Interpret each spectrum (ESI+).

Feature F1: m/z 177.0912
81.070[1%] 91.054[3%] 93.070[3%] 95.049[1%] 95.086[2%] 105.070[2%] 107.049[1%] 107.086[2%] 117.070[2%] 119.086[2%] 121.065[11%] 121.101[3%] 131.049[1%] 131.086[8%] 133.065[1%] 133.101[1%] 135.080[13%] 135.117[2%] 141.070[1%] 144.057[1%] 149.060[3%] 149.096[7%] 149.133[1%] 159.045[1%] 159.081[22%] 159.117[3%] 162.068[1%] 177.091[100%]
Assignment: Ion formula C11H13O2+; adduct and structure open. Confidence 1.00. Eluted at 433 s.
Fragment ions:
- m/z 81.070 C6H9+ (loss of C5H4O2)
- m/z 91.054 C7H7+ (loss of C4H6O2)
- m/z 93.070 C7H9+ (loss of C4H4O2)
- m/z 95.049 C6H7O+ (loss of C5H6O)
- m/z 95.086 C7H11+ (loss of C4H2O2)
- m/z 105.070 C8H9+ (loss of C3H4O2)
- m/z 107.049 C7H7O+ (loss of C4H6O)
- m/z 107.086 C8H11+ (loss of C3H2O2)
- m/z 117.070 C9H9+ (loss of C2H4O2)
- m/z 119.086 C9H11+ (loss of C2H2O2)
- m/z 121.065 C8H9O+ (loss of C3H4O)
- m/z 131.049 C9H7O+ (loss of C2H6O)
- m/z 131.086 C10H11+ (loss of CH2O2)
- m/z 133.065 C9H9O+ (loss of C2H4O)
- m/z 133.101 C10H13+ (loss of CO2)
- m/z 135.080 C9H11O+ (loss of C2H2O)
- m/z 141.070 C11H9+ (loss of 2 H2O)
- m/z 149.060 C9H9O2+ (loss of C2H4)
- m/z 149.096 C10H13O+ (loss of CO)
- m/z 159.081 C11H11O+ (loss of H2O)
- m/z 177.091 precursor

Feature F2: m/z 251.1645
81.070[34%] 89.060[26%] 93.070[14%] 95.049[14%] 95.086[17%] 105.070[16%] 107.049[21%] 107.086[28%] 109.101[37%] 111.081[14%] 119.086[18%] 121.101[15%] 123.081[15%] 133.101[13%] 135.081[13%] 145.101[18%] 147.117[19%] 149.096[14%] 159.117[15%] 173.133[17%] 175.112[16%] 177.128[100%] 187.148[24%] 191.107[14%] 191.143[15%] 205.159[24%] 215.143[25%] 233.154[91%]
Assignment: No confident match or formula. Eluted at 421 s.

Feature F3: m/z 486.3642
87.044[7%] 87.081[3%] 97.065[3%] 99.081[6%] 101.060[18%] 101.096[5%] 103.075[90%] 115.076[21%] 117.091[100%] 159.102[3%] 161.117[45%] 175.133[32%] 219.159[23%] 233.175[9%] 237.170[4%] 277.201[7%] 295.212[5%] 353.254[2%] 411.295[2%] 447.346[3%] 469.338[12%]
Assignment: Likely formula C23H48O9 ([M+NH4]+, ion C23H52NO9+). Confidence 0.99. Eluted at 419 s.
Fragment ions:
- m/z 87.044 C4H7O2+
- m/z 99.081 C6H11O+
- m/z 101.060 C5H9O2+
- m/z 101.096 C6H13O+
- m/z 103.075 C5H11O2+
- m/z 115.076 C6H11O2+
- m/z 117.091 C6H13O2+
- m/z 161.117 C8H17O3+
- m/z 175.133 C9H19O3+
- m/z 219.159 C11H23O4+
- m/z 233.175 C12H25O4+
- m/z 237.170 C11H25O5+
- m/z 295.212 C14H31O6+ (loss of C9H21NO3)
- m/z 469.338 C23H49O9+ (loss of NH3)

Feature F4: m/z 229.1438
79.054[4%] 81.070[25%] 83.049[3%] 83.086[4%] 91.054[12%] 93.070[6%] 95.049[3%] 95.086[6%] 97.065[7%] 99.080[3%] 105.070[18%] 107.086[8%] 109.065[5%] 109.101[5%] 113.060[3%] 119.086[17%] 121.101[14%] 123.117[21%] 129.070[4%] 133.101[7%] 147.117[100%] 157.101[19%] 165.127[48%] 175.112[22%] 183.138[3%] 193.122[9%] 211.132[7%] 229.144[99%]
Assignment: Tentative: FA 12:2;O2 (C12H20O4, [M+H]+). The places of the oxygens and of any double bond are not determined. Class: fatty acid. Eluted at 416 s.
Fragment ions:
- m/z 79.054 C6H7+ (loss of C6H14O4)
- m/z 81.070 C6H9+ (loss of C6H12O4)
- m/z 83.049 C5H7O+ (loss of C7H14O3)
- m/z 83.086 C6H11+ (loss of C6H10O4)
- m/z 91.054 C7H7+ (loss of C5H14O4)
- m/z 93.070 C7H9+ (loss of C5H12O4)
- m/z 95.049 C6H7O+ (loss of C6H14O3)
- m/z 95.086 C7H11+ (loss of C5H10O4)
- m/z 97.065 C6H9O+ (loss of C6H12O3)
- m/z 99.080 C6H11O+ (loss of C6H10O3)
- m/z 105.070 C8H9+ (loss of C4H12O4)
- m/z 107.086 C8H11+ (loss of C4H10O4)
- m/z 109.065 C7H9O+ (loss of C5H12O3)
- m/z 109.101 C8H13+ (loss of C4H8O4)
- m/z 113.060 C6H9O2+ (loss of C6H12O2)
- m/z 119.086 C9H11+ (loss of C3H10O4)
- m/z 123.117 C9H15+ (loss of C3H6O4)
- m/z 129.070 C10H9+ (loss of C2H12O4)
- m/z 133.101 C10H13+ (loss of C2H8O4)
- m/z 147.117 C11H15+ (loss of CH6O4)
- m/z 157.101 C12H13+ (loss of H8O4)
- m/z 165.127 C11H17O+ (loss of CH2O2 + H2O)
- m/z 175.112 C12H15O+ (loss of 3 H2O)
- m/z 183.138 C11H19O2+ (loss of CH2O2)
- m/z 193.122 C12H17O2+ (loss of 2 H2O)
- m/z 229.144 precursor

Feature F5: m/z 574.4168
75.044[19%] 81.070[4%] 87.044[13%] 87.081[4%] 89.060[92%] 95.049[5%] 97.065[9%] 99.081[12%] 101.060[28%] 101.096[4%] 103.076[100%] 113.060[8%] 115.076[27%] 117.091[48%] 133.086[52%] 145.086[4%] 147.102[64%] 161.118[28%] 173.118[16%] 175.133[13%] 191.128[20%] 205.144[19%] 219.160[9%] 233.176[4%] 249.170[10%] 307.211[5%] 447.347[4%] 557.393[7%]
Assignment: Likely formula C27H56O11 ([M+NH4]+, ion C27H60NO11+). Class: Organooxygen compounds. Confidence 0.97. Eluted at 431 s.
Fragment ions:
- m/z 75.044 C3H7O2+
- m/z 81.070 C6H9+
- m/z 87.044 C4H7O2+
- m/z 87.081 C5H11O+
- m/z 89.060 C4H9O2+
- m/z 95.049 C6H7O+
- m/z 97.065 C6H9O+
- m/z 99.081 C6H11O+
- m/z 101.060 C5H9O2+
- m/z 103.076 C5H11O2+
- m/z 113.060 C6H9O2+
- m/z 115.076 C6H11O2+
- m/z 117.091 C6H13O2+
- m/z 133.086 C6H13O3+
- m/z 147.102 C7H15O3+
- m/z 161.118 C8H17O3+
- m/z 173.118 C9H17O3+
- m/z 175.133 C9H19O3+
- m/z 191.128 C9H19O4+
- m/z 205.144 C10H21O4+
- m/z 219.160 C11H23O4+
- m/z 249.170 C12H25O5+
- m/z 307.211 C15H31O6+

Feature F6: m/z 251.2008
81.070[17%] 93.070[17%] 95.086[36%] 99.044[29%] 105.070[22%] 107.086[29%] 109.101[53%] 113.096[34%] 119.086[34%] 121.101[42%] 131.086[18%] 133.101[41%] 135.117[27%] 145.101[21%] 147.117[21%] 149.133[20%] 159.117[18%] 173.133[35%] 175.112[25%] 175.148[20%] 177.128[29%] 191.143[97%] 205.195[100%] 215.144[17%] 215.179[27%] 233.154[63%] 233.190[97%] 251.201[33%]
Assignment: Likely formula C16H26O2 ([M+H]+, ion C16H27O2+). Confidence 0.82. Eluted at 427 s.
Fragment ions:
- m/z 81.070 C6H9+ (loss of C10H18O2)
- m/z 93.070 C7H9+ (loss of C9H18O2)
- m/z 95.086 C7H11+ (loss of C9H16O2)
- m/z 99.044 C5H7O2+ (loss of C11H20)
- m/z 105.070 C8H9+ (loss of C8H18O2)
- m/z 107.086 C8H11+ (loss of C8H16O2)
- m/z 109.101 C8H13+ (loss of C8H14O2)
- m/z 113.096 C7H13O+ (loss of C9H14O)
- m/z 119.086 C9H11+ (loss of C7H16O2)
- m/z 131.086 C10H11+ (loss of C6H16O2)
- m/z 133.101 C10H13+ (loss of C6H14O2)
- m/z 135.117 C10H15+ (loss of C6H12O2)
- m/z 147.117 C11H15+ (loss of C5H12O2)
- m/z 149.133 C11H17+ (loss of C5H10O2)
- m/z 173.133 C13H17+ (loss of C3H10O2)
- m/z 175.148 C13H19+ (loss of C3H8O2)
- m/z 177.128 C12H17O+ (loss of C4H10O)
- m/z 191.143 C13H19O+ (loss of C3H8O)
- m/z 205.195 C15H25+ (loss of CH2O2)
- m/z 215.179 C16H23+ (loss of 2 H2O)
- m/z 233.190 C16H25O+ (loss of H2O)
- m/z 251.201 precursor

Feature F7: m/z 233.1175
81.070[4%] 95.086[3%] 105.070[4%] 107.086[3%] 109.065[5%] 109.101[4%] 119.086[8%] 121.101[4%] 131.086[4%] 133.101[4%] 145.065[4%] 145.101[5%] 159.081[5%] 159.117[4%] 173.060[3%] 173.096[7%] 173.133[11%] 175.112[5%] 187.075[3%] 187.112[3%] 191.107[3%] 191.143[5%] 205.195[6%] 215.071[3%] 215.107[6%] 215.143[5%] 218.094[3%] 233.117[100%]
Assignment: Ion formula C14H17O3+; adduct and structure open. Confidence 0.99. Eluted at 426 s.
Fragment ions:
- m/z 81.070 C6H9+ (loss of C8H8O3)
- m/z 95.086 C7H11+ (loss of C7H6O3)
- m/z 105.070 C8H9+ (loss of C6H8O3)
- m/z 107.086 C8H11+ (loss of C6H6O3)
- m/z 109.065 C7H9O+ (loss of C7H8O2)
- m/z 109.101 C8H13+ (loss of C6H4O3)
- m/z 119.086 C9H11+ (loss of C5H6O3)
- m/z 131.086 C10H11+ (loss of C4H6O3)
- m/z 133.101 C10H13+ (loss of C4H4O3)
- m/z 145.065 C10H9O+ (loss of C4H8O2)
- m/z 145.101 C11H13+ (loss of C3H4O3)
- m/z 159.081 C11H11O+ (loss of C3H6O2)
- m/z 159.117 C12H15+ (loss of C2H2O3)
- m/z 173.060 C11H9O2+ (loss of C3H8O)
- m/z 173.096 C12H13O+ (loss of C2H4O2)
- m/z 175.112 C12H15O+ (loss of C2H2O2)
- m/z 187.075 C12H11O2+ (loss of C2H6O)
- m/z 187.112 C13H15O+ (loss of CH2O2)
- m/z 191.107 C12H15O2+ (loss of C2H2O)
- m/z 215.107 C14H15O2+ (loss of H2O)
- m/z 218.094 C13H14O3+•
- m/z 233.117 precursor

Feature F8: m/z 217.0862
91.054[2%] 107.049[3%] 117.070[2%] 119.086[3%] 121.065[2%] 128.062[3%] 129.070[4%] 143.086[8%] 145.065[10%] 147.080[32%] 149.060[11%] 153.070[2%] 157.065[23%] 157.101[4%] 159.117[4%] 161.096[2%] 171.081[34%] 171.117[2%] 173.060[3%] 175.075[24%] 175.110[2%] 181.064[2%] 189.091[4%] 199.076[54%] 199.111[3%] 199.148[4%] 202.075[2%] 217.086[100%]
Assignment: Likely formula C13H12O3 ([M+H]+, ion C13H13O3+). Confidence 0.85. Eluted at 435 s.
Fragment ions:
- m/z 107.049 C7H7O+ (loss of C6H6O2)
- m/z 117.070 C9H9+ (loss of C4H4O3)
- m/z 119.086 C9H11+ (loss of C4H2O3)
- m/z 121.065 C8H9O+ (loss of C5H4O2)
- m/z 129.070 C10H9+ (loss of C3H4O3)
- m/z 143.086 C11H11+ (loss of C2H2O3)
- m/z 145.065 C10H9O+ (loss of C3H4O2)
- m/z 147.080 C10H11O+ (loss of C3H2O2)
- m/z 149.060 C9H9O2+ (loss of C4H4O)
- m/z 153.070 C12H9+ (loss of CH2O2 + H2O)
- m/z 157.065 C11H9O+ (loss of C2H4O2)
- m/z 171.081 C12H11O+ (loss of CH2O2)
- m/z 173.060 C11H9O2+ (loss of C2H4O)
- m/z 175.075 C11H11O2+ (loss of C2H2O)
- m/z 181.064 C13H9O+ (loss of 2 H2O)
- m/z 189.091 C12H13O2+ (loss of CO)
- m/z 199.076 C13H11O2+ (loss of H2O)
- m/z 217.086 precursor

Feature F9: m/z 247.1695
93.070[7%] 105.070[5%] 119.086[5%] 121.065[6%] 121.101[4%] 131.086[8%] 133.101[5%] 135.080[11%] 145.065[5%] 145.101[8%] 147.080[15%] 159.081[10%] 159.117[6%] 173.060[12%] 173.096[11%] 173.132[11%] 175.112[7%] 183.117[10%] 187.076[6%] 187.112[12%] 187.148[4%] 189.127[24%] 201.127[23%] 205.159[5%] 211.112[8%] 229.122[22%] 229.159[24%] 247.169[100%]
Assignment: Ion formula C16H23O2+; adduct and structure open. Confidence 0.99. Eluted at 421 s.
Fragment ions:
- m/z 93.070 C7H9+ (loss of C9H14O2)
- m/z 105.070 C8H9+ (loss of C8H14O2)
- m/z 119.086 C9H11+ (loss of C7H12O2)
- m/z 121.065 C8H9O+ (loss of C8H14O)
- m/z 131.086 C10H11+ (loss of C6H12O2)
- m/z 133.101 C10H13+ (loss of C6H10O2)
- m/z 135.080 C9H11O+ (loss of C7H12O)
- m/z 145.065 C10H9O+ (loss of C6H14O)
- m/z 145.101 C11H13+ (loss of C5H10O2)
- m/z 147.080 C10H11O+ (loss of C6H12O)
- m/z 159.081 C11H11O+ (loss of C5H12O)
- m/z 159.117 C12H15+ (loss of C4H8O2)
- m/z 173.096 C12H13O+ (loss of C4H10O)
- m/z 173.132 C13H17+ (loss of C3H6O2)
- m/z 175.112 C12H15O+ (loss of C4H8O)
- m/z 183.117 C14H15+ (loss of C2H8O2)
- m/z 187.112 C13H15O+ (loss of C3H8O)
- m/z 187.148 C14H19+ (loss of C2H4O2)
- m/z 189.127 C13H17O+ (loss of C3H6O)
- m/z 201.127 C14H17O+ (loss of C2H6O)
- m/z 205.159 C14H21O+ (loss of C2H2O)
- m/z 229.159 C16H21O+ (loss of H2O)
- m/z 247.169 precursor

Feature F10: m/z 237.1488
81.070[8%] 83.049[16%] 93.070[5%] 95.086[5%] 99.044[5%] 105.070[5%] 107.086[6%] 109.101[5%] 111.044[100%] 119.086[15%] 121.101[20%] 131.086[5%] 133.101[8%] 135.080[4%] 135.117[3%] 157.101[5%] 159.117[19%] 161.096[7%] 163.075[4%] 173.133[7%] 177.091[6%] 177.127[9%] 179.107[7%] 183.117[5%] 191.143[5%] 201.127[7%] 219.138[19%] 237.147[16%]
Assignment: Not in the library, but it fragments like 7-methylidene-10-oxo-4-propan-2-ylundec-5-enoic acid (C=C(C=CC(CCC(=O)O)C(C)C)CCC(C)=O) offset by -16.0313 = -CH4. So [M+H]+ of C14H20O3. The scaffold is a hypothesis. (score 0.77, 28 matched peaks). Eluted at 418 s.
Fragment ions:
- m/z 81.070 C6H9+ (loss of C8H12O3)
- m/z 93.070 C7H9+ (loss of C7H12O3)
- m/z 95.086 C7H11+ (loss of C7H10O3)
- m/z 99.044 C5H7O2+ (loss of C9H14O)
- m/z 105.070 C8H9+ (loss of C6H12O3)
- m/z 107.086 C8H11+ (loss of C6H10O3)
- m/z 109.101 C8H13+ (loss of C6H8O3)
- m/z 111.044 C6H7O2+ (loss of C8H14O)
- m/z 119.086 C9H11+ (loss of C5H10O3)
- m/z 131.086 C10H11+ (loss of C4H10O3)
- m/z 133.101 C10H13+ (loss of C4H8O3)
- m/z 135.117 C10H15+ (loss of C4H6O3)
- m/z 157.101 C12H13+ (loss of C2H8O3)
- m/z 159.117 C12H15+ (loss of C2H6O3)
- m/z 161.096 C11H13O+ (loss of C3H8O2)
- m/z 163.075 C10H11O2+ (loss of C4H10O)
- m/z 173.133 C13H17+ (loss of CH2O2 + H2O)
- m/z 177.127 C12H17O+ (loss of C2H4O2)
- m/z 179.107 C11H15O2+ (loss of C3H6O)
- m/z 183.117 C14H15+ (loss of 3 H2O)
- m/z 201.127 C14H17O+ (loss of 2 H2O)
- m/z 219.138 C14H19O2+ (loss of H2O)
- m/z 237.147 precursor

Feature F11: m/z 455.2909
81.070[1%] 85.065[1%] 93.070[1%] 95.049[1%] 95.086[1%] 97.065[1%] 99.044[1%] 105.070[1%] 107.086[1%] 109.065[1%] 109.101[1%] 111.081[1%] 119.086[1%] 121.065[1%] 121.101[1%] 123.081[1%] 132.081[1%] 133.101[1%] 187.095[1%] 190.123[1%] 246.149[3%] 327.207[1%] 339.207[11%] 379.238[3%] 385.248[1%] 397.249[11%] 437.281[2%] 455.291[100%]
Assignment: Ion formula C27H39N2O4+; adduct and structure open. Confidence 1.00. Eluted at 434 s.
Fragment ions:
- m/z 81.070 C6H9+
- m/z 85.065 C5H9O+
- m/z 93.070 C7H9+
- m/z 95.049 C6H7O+
- m/z 95.086 C7H11+
- m/z 97.065 C6H9O+
- m/z 99.044 C5H7O2+
- m/z 105.070 C8H9+
- m/z 107.086 C8H11+
- m/z 109.065 C7H9O+
- m/z 109.101 C8H13+
- m/z 111.081 C7H11O+
- m/z 119.086 C9H11+
- m/z 121.065 C8H9O+
- m/z 123.081 C8H11O+
- m/z 132.081 C9H10N+
- m/z 133.101 C10H13+
- m/z 190.123 C12H16NO+
- m/z 246.149 C15H20NO2+
- m/z 327.207 C20H27N2O2+ (loss of C7H12O2)
- m/z 339.207 C21H27N2O2+ (loss of C6H12O2)
- m/z 379.238 C24H31N2O2+ (loss of C3H8O2)
- m/z 385.248 C23H33N2O3+ (loss of C4H6O)
- m/z 397.249 C24H33N2O3+ (loss of C3H6O)
- m/z 455.291 precursor

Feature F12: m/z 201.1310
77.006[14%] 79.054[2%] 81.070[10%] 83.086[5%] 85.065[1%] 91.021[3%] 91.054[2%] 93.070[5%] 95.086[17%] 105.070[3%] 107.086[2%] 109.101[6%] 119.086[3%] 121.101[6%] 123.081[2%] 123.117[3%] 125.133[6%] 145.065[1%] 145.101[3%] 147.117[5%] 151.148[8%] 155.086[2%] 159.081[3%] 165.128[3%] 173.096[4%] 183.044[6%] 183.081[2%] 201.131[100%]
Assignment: Ion formula C11H21OS+; adduct and structure open. Confidence 0.99. Eluted at 433 s.
Fragment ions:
- m/z 77.006 C2H5OS+ (loss of C9H16)
- m/z 79.054 C6H7+ (loss of C5H14OS)
- m/z 81.070 C6H9+ (loss of C5H12OS)
- m/z 83.086 C6H11+ (loss of C5H10OS)
- m/z 85.065 C5H9O+ (loss of C6H12S)
- m/z 91.021 C3H7OS+ (loss of C8H14)
- m/z 91.054 C7H7+ (loss of C4H14OS)
- m/z 93.070 C7H9+ (loss of C4H12OS)
- m/z 95.086 C7H11+ (loss of C4H10OS)
- m/z 105.070 C8H9+ (loss of C3H12OS)
- m/z 107.086 C8H11+ (loss of C3H10OS)
- m/z 109.101 C8H13+ (loss of C3H8OS)
- m/z 119.086 C9H11+ (loss of C2H10OS)
- m/z 123.081 C8H11O+ (loss of C3H10S)
- m/z 123.117 C9H15+ (loss of C2H6OS)
- m/z 125.133 C9H17+ (loss of C2H4OS)
- m/z 147.117 C11H15+ (loss of H6OS)
- m/z 151.148 C11H19+ (loss of H2OS)
- m/z 165.128 C11H17O+ (loss of H4S)
- m/z 201.131 precursor

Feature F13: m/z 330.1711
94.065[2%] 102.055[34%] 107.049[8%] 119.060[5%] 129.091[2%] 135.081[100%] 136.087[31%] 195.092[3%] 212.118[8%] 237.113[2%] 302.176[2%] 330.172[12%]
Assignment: Likely formula C19H23NO4 ([M+H]+, ion C19H24NO4+). Class: Benzene and substituted derivatives. Confidence 0.95. Eluted at 433 s.
Fragment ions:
- m/z 102.055 C4H8NO2+
- m/z 107.049 C7H7O+
- m/z 135.081 C9H11O+ (loss of C10H13NO3)
- m/z 330.172 precursor
Candidates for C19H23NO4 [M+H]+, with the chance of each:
- CC(C)(c1ccc(O)cc1)c1ccc(OCC(O)CNC=O)cc1 (in silico) 20%
- something else 80%

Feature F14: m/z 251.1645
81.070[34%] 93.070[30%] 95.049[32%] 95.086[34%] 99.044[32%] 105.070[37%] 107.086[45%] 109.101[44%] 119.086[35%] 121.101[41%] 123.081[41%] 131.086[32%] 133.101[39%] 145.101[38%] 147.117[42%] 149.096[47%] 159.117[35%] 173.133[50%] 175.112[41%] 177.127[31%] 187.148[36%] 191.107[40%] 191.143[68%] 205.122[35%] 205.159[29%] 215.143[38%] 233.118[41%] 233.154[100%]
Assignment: No confident match or formula. Eluted at 416 s.

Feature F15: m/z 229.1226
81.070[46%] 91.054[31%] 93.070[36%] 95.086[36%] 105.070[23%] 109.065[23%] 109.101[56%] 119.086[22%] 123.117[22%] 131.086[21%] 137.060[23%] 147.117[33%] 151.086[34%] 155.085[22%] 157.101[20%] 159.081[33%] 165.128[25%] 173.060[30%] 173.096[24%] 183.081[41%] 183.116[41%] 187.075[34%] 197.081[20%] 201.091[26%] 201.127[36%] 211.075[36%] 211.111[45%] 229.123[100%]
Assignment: Ion formula C15H17O2+; adduct and structure open. Confidence 1.00. May be an in-source fragment of F9. Eluted at 422 s.
Fragment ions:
- m/z 81.070 C6H9+ (loss of C9H8O2)
- m/z 91.054 C7H7+ (loss of C8H10O2)
- m/z 93.070 C7H9+ (loss of C8H8O2)
- m/z 95.086 C7H11+ (loss of C8H6O2)
- m/z 105.070 C8H9+ (loss of C7H8O2)
- m/z 109.065 C7H9O+ (loss of C8H8O)
- m/z 109.101 C8H13+ (loss of C7H4O2)
- m/z 119.086 C9H11+ (loss of C6H6O2)
- m/z 131.086 C10H11+ (loss of C5H6O2)
- m/z 137.060 C8H9O2+ (loss of C7H8)
- m/z 147.117 C11H15+ (loss of C4H2O2)
- m/z 155.085 C12H11+ (loss of C3H6O2)
- m/z 157.101 C12H13+ (loss of C3H4O2)
- m/z 159.081 C11H11O+ (loss of C4H6O)
- m/z 173.060 C11H9O2+ (loss of C4H8)
- m/z 173.096 C12H13O+ (loss of C3H4O)
- m/z 183.081 C13H11O+ (loss of C2H6O)
- m/z 183.116 C14H15+ (loss of CH2O2)
- m/z 187.075 C12H11O2+ (loss of C3H6)
- m/z 201.091 C13H13O2+ (loss of C2H4)
- m/z 201.127 C14H17O+ (loss of CO)
- m/z 211.111 C15H15O+ (loss of H2O)
- m/z 229.123 precursor

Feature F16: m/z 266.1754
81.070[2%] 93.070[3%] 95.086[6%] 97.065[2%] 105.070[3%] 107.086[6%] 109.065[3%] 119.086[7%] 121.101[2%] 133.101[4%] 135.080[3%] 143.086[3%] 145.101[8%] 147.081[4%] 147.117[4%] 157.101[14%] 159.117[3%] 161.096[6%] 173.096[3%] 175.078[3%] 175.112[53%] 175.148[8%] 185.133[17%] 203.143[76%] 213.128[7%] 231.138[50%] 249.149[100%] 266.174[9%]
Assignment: Ion formula C15H24NO3+; adduct and structure open. Confidence 1.00. Eluted at 427 s.
Fragment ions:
- m/z 95.086 C7H11+ (loss of C8H13NO3)
- m/z 107.086 C8H11+ (loss of C7H13NO3)
- m/z 119.086 C9H11+ (loss of C6H13NO3)
- m/z 145.101 C11H13+ (loss of C4H11NO3)
- m/z 147.117 C11H15+ (loss of C4H9NO3)
- m/z 157.101 C12H13+ (loss of C3H11NO3)
- m/z 161.096 C11H13O+ (loss of C4H11NO2)
- m/z 175.112 C12H15O+ (loss of C3H9NO2)
- m/z 175.148 C13H19+ (loss of C2H5NO3)
- m/z 185.133 C14H17+ (loss of CH7NO3)
- m/z 203.143 C14H19O+ (loss of CH5NO2)
- m/z 213.128 C15H17O+ (loss of 2 H2O + NH3)
- m/z 231.138 C15H19O2+ (loss of H2O + NH3)
- m/z 249.149 C15H21O3+ (loss of NH3)
- m/z 266.174 precursor

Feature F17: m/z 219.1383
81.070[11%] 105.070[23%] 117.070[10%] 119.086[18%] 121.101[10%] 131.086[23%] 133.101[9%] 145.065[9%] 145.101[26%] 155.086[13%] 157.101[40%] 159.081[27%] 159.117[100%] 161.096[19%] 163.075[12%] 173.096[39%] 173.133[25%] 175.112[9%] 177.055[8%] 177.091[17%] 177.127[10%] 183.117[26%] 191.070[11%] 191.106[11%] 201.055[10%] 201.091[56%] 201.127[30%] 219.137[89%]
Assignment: Ion formula C14H19O2+; adduct and structure open. Confidence 1.00. Eluted at 419 s.
Fragment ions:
- m/z 81.070 C6H9+ (loss of C8H10O2)
- m/z 105.070 C8H9+ (loss of C6H10O2)
- m/z 117.070 C9H9+ (loss of C5H10O2)
- m/z 119.086 C9H11+ (loss of C5H8O2)
- m/z 131.086 C10H11+ (loss of C4H8O2)
- m/z 133.101 C10H13+ (loss of C4H6O2)
- m/z 145.065 C10H9O+ (loss of C4H10O)
- m/z 145.101 C11H13+ (loss of C3H6O2)
- m/z 155.086 C12H11+ (loss of C2H8O2)
- m/z 157.101 C12H13+ (loss of C2H6O2)
- m/z 159.081 C11H11O+ (loss of C3H8O)
- m/z 159.117 C12H15+ (loss of C2H4O2)
- m/z 161.096 C11H13O+ (loss of C3H6O)
- m/z 163.075 C10H11O2+ (loss of C4H8)
- m/z 173.096 C12H13O+ (loss of C2H6O)
- m/z 173.133 C13H17+ (loss of CH2O2)
- m/z 175.112 C12H15O+ (loss of C2H4O)
- m/z 177.091 C11H13O2+ (loss of C3H6)
- m/z 177.127 C12H17O+ (loss of C2H2O)
- m/z 183.117 C14H15+ (loss of 2 H2O)
- m/z 191.106 C12H15O2+ (loss of C2H4)
- m/z 201.127 C14H17O+ (loss of H2O)
- m/z 219.137 precursor

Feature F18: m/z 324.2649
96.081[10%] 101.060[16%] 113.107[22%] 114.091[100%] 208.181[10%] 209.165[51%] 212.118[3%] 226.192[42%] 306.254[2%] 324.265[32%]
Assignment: Likely formula C18H33N3O2 ([M+H]+, ion C18H34N3O2+). Confidence 0.75. Eluted at 418 s.
Fragment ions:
- m/z 96.081 C6H10N+
- m/z 101.060 C5H9O2+
- m/z 113.107 C6H13N2+
- m/z 114.091 C6H12NO+
- m/z 208.181 C12H22N3+ (loss of C6H12O2)
- m/z 209.165 C12H21N2O+ (loss of C6H13NO)
- m/z 226.192 C12H24N3O+ (loss of C6H10O)
- m/z 324.265 precursor
Candidates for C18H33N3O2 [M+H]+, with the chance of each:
- CCCCCC(=O)NCCCCCC(=O)NCCCCCC#N (in silico) 10%
- something else 90%

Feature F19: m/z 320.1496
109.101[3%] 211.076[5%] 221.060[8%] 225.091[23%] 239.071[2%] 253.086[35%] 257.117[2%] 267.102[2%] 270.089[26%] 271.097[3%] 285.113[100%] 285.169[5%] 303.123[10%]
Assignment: Ion formula C17H22NO5+; adduct and structure open. Confidence 1.00. Eluted at 434 s.
Fragment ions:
- m/z 211.076 C14H11O2+ (loss of C3H11NO3)
- m/z 221.060 C15H9O2+ (loss of C2H13NO3)
- m/z 225.091 C15H13O2+ (loss of C2H9NO3)
- m/z 253.086 C16H13O3+ (loss of CH9NO2)
- m/z 270.089 C16H14O4+•
- m/z 285.113 C17H17O4+ (loss of H2O + NH3)
- m/z 303.123 C17H19O5+ (loss of NH3)

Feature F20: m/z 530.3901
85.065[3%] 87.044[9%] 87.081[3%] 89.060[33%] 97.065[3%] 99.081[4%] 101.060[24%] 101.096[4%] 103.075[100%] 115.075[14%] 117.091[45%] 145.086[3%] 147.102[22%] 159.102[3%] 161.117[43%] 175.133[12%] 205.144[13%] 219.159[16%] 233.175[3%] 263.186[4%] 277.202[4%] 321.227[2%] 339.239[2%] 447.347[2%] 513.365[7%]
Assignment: Likely formula C25H52O10 ([M+NH4]+, ion C25H56NO10+). Class: Organooxygen compounds. Confidence 0.97. Eluted at 423 s.
Fragment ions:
- m/z 87.044 C4H7O2+
- m/z 89.060 C4H9O2+
- m/z 101.060 C5H9O2+
- m/z 101.096 C6H13O+
- m/z 103.075 C5H11O2+
- m/z 115.075 C6H11O2+
- m/z 117.091 C6H13O2+
- m/z 147.102 C7H15O3+
- m/z 161.117 C8H17O3+
- m/z 175.133 C9H19O3+
- m/z 205.144 C10H21O4+
- m/z 219.159 C11H23O4+
- m/z 263.186 C13H27O5+
- m/z 277.202 C14H29O5+
- m/z 513.365 C25H53O10+ (loss of NH3)

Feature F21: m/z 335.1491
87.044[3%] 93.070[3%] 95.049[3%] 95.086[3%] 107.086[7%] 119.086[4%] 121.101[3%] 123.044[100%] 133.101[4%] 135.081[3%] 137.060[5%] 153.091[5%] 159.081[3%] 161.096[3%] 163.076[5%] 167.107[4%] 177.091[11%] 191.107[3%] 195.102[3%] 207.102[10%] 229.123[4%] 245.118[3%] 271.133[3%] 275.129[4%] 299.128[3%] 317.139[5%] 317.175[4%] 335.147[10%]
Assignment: Likely formula C18H22O6 ([M+H]+, ion C18H23O6+). Confidence 0.73. Eluted at 417 s.
Fragment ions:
- m/z 107.086 C8H11+
- m/z 123.044 C7H7O2+
- m/z 137.060 C8H9O2+ (loss of C10H14O4)
- m/z 153.091 C9H13O2+ (loss of C9H10O4)
- m/z 163.076 C10H11O2+ (loss of C8H12O4)
- m/z 177.091 C11H13O2+ (loss of C7H10O4)
- m/z 207.102 C12H15O3+ (loss of C6H8O3)
- m/z 229.123 C15H17O2+ (loss of C3H6O4)
- m/z 275.129 C16H19O4+ (loss of C2H4O2)
- m/z 317.139 C18H21O5+ (loss of H2O)
- m/z 335.147 precursor

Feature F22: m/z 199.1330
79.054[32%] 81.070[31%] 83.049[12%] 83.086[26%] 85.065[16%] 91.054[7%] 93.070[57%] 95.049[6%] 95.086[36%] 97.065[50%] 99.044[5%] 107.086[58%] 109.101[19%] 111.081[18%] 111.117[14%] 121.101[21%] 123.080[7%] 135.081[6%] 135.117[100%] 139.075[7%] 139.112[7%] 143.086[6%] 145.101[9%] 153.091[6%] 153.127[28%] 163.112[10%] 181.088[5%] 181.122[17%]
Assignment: Level 3: related to the [M+H-H2O]+ ion of 10-Hydroxydecanoic acid, O=C(O)CCCCCCCCCO, with +CO (+27.9949 Da). Ion formula C11H19O3+. The formula is firmer than the structure. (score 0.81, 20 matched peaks). Eluted at 424 s.
Fragment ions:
- m/z 79.054 C6H7+ (loss of C5H12O3)
- m/z 81.070 C6H9+ (loss of C5H10O3)
- m/z 83.049 C5H7O+ (loss of C6H12O2)
- m/z 83.086 C6H11+ (loss of C5H8O3)
- m/z 85.065 C5H9O+ (loss of C6H10O2)
- m/z 91.054 C7H7+ (loss of C4H12O3)
- m/z 93.070 C7H9+ (loss of C4H10O3)
- m/z 95.049 C6H7O+ (loss of C5H12O2)
- m/z 95.086 C7H11+ (loss of C4H8O3)
- m/z 97.065 C6H9O+ (loss of C5H10O2)
- m/z 99.044 C5H7O2+ (loss of C6H12O)
- m/z 107.086 C8H11+ (loss of C3H8O3)
- m/z 109.101 C8H13+ (loss of C3H6O3)
- m/z 111.081 C7H11O+ (loss of C4H8O2)
- m/z 111.117 C8H15+ (loss of C3H4O3)
- m/z 123.080 C8H11O+ (loss of C3H8O2)
- m/z 135.081 C9H11O+ (loss of C2H8O2)
- m/z 135.117 C10H15+ (loss of CH2O2 + H2O)
- m/z 139.075 C8H11O2+ (loss of C3H8O)
- m/z 139.112 C9H15O+ (loss of C2H4O2)
- m/z 153.127 C10H17O+ (loss of CH2O2)
- m/z 163.112 C11H15O+ (loss of 2 H2O)
- m/z 181.122 C11H17O2+ (loss of H2O)

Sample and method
Source given for the study: environmental samples
Mass spectrometer: Q Exactive
Material: aerosol filter extract
Data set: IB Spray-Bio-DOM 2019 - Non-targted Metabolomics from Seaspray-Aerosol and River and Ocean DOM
